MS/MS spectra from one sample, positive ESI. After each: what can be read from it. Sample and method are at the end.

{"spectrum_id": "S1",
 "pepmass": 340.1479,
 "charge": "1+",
 "ms2": [[86.096,0.03,"C5H12N+"],[110.071,0.04,"C5H8N3+"],[112.037,0.05,"C3H7NNaO2+"],[120.081,0.04,"C8H10N+"],[121.065,0.03],[121.084,0.04],[156.027,0.05,"C4H7NNaO4+"],[192.121,0.02],[225.121,0.26,"C9H18N2NaO3+"],[226.124,0.03],[227.064,0.66,"C7H12N2NaO5+"],[228.067,0.04],[312.153,0.02],[340.148,1.00,"precursor"]]}
-> Ion C13H23N3NaO6+, likely [M+Na]+ of C13H23N3O6; structure open. Confidence 0.98. It comes off at 60 s.

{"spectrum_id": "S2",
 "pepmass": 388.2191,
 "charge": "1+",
 "ms2": [[72.081,0.19,"C4H10N+"],[86.097,0.21,"C5H12N+"],[99.055,0.05,"C4H7N2O+"],[132.102,0.27,"C6H14NO2+"],[141.066,0.31,"C6H9N2O2+"],[157.134,0.05,"C8H17N2O+"],[158.093,0.16,"C6H12N3O2+"],[169.061,0.39,"C7H9N2O3+"],[175.108,0.04],[186.088,1.00,"C7H12N3O3+"],[187.091,0.07],[203.139,0.29,"C9H19N2O3+"],[212.103,0.24,"C9H14N3O3+"],[215.103,0.04,"C9H15N2O4+"],[240.098,0.07,"C10H14N3O4+"],[254.150,0.05,"C12H20N3O3+"],[257.124,0.28,"C10H17N4O4+"],[325.187,0.18,"C15H25N4O4+ loss of CH5NO2"]]}
-> Ion C16H30N5O6+, likely [M+H]+ of C16H29N5O6; structure open. Confidence 0.99. It comes off at 62 s.

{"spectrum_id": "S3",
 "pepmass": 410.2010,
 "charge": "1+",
 "ms2": [[155.043,0.03],[165.027,0.09,"C5H6N2NaO3+"],[191.043,0.10,"C7H8N2NaO3+"],[208.070,0.11,"C7H11N3NaO3+"],[209.054,0.06,"C7H10N2NaO4+"],[226.080,0.51,"C7H13N3NaO4+"],[227.084,0.05],[251.112,0.05,"C9H16N4NaO3+"],[279.107,0.04,"C10H16N4NaO4+"],[297.117,1.00,"C10H18N4NaO5+"],[298.120,0.13],[410.201,0.94,"precursor"]]}
-> Ion C16H29N5NaO6+, likely [M+Na]+ of C16H29N5O6; structure open. Another ion of the same compound would help confirm this. Confidence 0.93. It comes off at 62 s.

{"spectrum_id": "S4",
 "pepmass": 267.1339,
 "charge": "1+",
 "ms2": [[56.050,0.08,"C3H6N+"],[58.066,0.03,"C3H8N+"],[74.060,1.00,"C3H8NO+"],[75.064,0.03],[120.081,0.34,"C8H10N+ phenylalanine immonium"],[121.084,0.03],[166.086,0.51,"C9H12NO2+"],[167.090,0.05],[221.128,0.09,"C12H17N2O2+ loss of CH2O2"],[249.123,0.05,"C13H17N2O3+ loss of H2O"],[267.134,0.12,"precursor"]]}
-> C13H18N2O4, seen as [M+H]+. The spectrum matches H-Thr-Phe-OH, CC(O)C(N)C(=O)NC(Cc1ccccc1)C(=O)O (MSI level 2). It comes off at 63 s.

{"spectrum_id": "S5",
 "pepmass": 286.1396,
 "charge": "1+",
 "ms2": [[70.065,0.05,"C4H8N+"],[85.040,0.06,"C3H5N2O+"],[86.097,0.05,"C5H12N+"],[113.035,0.04,"C4H5N2O2+"],[113.107,0.05,"C6H13N2+"],[127.087,0.11,"C6H11N2O+"],[141.103,0.47,"C7H13N2O+"],[155.082,0.05,"C7H11N2O2+"],[169.097,0.20,"C8H13N2O2+"],[197.092,0.07,"C9H13N2O3+ loss of C3H7NO2"],[211.108,1.00,"C10H15N2O3+ loss of C2H5NO2"],[212.111,0.12],[286.139,0.05,"precursor"]]}
-> Ion C12H20N3O5+, likely [M+H]+ of C12H19N3O5; structure open. Confidence 0.97. It comes off at 63 s.
Possible structures for C12H19N3O5 [M+H]+ (probability): 20% CC(C)CC1NC(=O)C(CC(=O)NCC(=O)O)NC1=O (in silico); 80% none of these

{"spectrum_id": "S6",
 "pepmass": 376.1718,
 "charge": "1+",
 "ms2": [[72.081,0.22,"C4H10N+"],[84.045,0.19,"C4H6NO+"],[86.097,1.00,"C5H12N+"],[87.100,0.07],[88.039,0.07,"C3H6NO2+"],[102.055,0.17,"C4H8NO2+"],[110.071,0.17,"C5H8N3+"],[116.071,0.07,"C5H10NO2+"],[132.102,0.67,"C6H14NO2+"],[181.061,0.19,"C8H9N2O3+"],[187.145,0.08,"C9H19N2O2+"],[188.071,0.10,"C11H10NO2+"],[199.072,0.15,"C8H11N2O4+"],[215.139,0.08,"C10H19N2O3+"],[217.082,0.13,"C8H13N2O5+"],[227.066,0.24,"C9H11N2O5+"],[245.077,0.13,"C9H13N2O6+"],[247.129,0.08,"C10H19N2O5+"]]}
-> Ion C15H26N3O8+, likely [M+H]+ of C15H25N3O8; structure open. Likely class: Polypeptides. Confidence 0.97. It comes off at 64 s.
Possible structures for C15H25N3O8 [M+H]+ (probability): 6% Glu-Asp-Ile, CCC(C)C(NC(=O)C(CC(=O)O)NC(=O)C(N)CCC(=O)O)C(=O)O; 4% Glu-Asp-Leu, CC(C)CC(NC(=O)C(CC(=O)O)NC(=O)C(N)CCC(=O)O)C(=O)O; 90% none of these

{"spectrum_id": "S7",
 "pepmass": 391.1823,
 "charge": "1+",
 "ms2": [[60.045,0.38,"C2H6NO+"],[86.097,0.58,"C5H12N+"],[87.055,0.08,"C3H7N2O+"],[115.050,0.26,"C4H7N2O2+"],[131.082,0.15,"C5H11N2O2+"],[132.102,0.54,"C6H14NO2+"],[143.118,0.60,"C7H15N2O+"],[149.023,0.25,"C8H5O3+"],[157.061,0.67,"C6H9N2O3+"],[171.113,0.09,"C8H15N2O2+"],[175.072,0.41,"C6H11N2O4+"],[189.124,1.00,"C8H17N2O3+"],[190.127,0.09],[203.067,0.61,"C7H11N2O5+"],[240.134,0.16,"C11H18N3O3+"],[260.088,0.26,"C9H14N3O6+"],[327.166,0.27,"C14H23N4O5+ loss of CH2O2 + H2O"],[373.172,0.08,"C15H25N4O7+ loss of H2O"]]}
-> Ion C15H27N4O8+, likely [M+H]+ of C15H26N4O8; structure open. Confidence 1.00. It comes off at 64 s.
Possible structures for C15H26N4O8 [M+H]+ (probability): 12% CC(C)CC(NC(=O)CNC(=O)C(CC(=O)O)NC(=O)C(N)CO)C(=O)O (in silico); 5% CCC(C)C(NC(=O)CNC(=O)C(CC(=O)O)NC(=O)C(N)CO)C(=O)O (in silico); 83% none of these

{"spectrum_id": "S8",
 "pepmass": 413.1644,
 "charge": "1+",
 "ms2": [[70.065,0.89,"C4H8N+"],[72.081,0.33,"C4H10N+"],[84.081,0.15,"C5H10N+"],[86.097,0.23,"C5H12N+"],[91.892,0.14],[110.071,0.13,"C5H8N3+"],[146.060,0.13,"C9H8NO+"],[167.082,0.31,"C8H11N2O2+"],[187.108,0.12,"C8H15N2O3+"],[188.071,0.43,"C11H10NO2+"],[189.074,0.16],[211.105,0.45,"C8H16N2NaO3+"],[225.048,0.12,"C7H10N2NaO5+"],[273.204,0.13],[282.109,0.26,"C12H16N3O5+"],[300.080,0.89,"C9H15N3NaO7+"],[312.145,0.68],[413.164,1.00,"precursor"]]}
-> Ion C15H26N4NaO8+, likely [M+Na]+ of C15H26N4O8; structure open. Another ion of the same compound would help confirm this. Confidence 0.93. It comes off at 64 s.

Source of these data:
Sample origin: Homo sapiens
Acquired on: Q Exactive
Preparation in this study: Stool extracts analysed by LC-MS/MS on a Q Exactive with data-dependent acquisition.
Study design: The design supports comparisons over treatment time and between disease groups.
Material: feces
Clinical group: Crohn's disease
Time: week 2
Data set: Untargeted Metabolomics Samples UCSD
Keywords: untargeted metabolomics, LCMS
Repository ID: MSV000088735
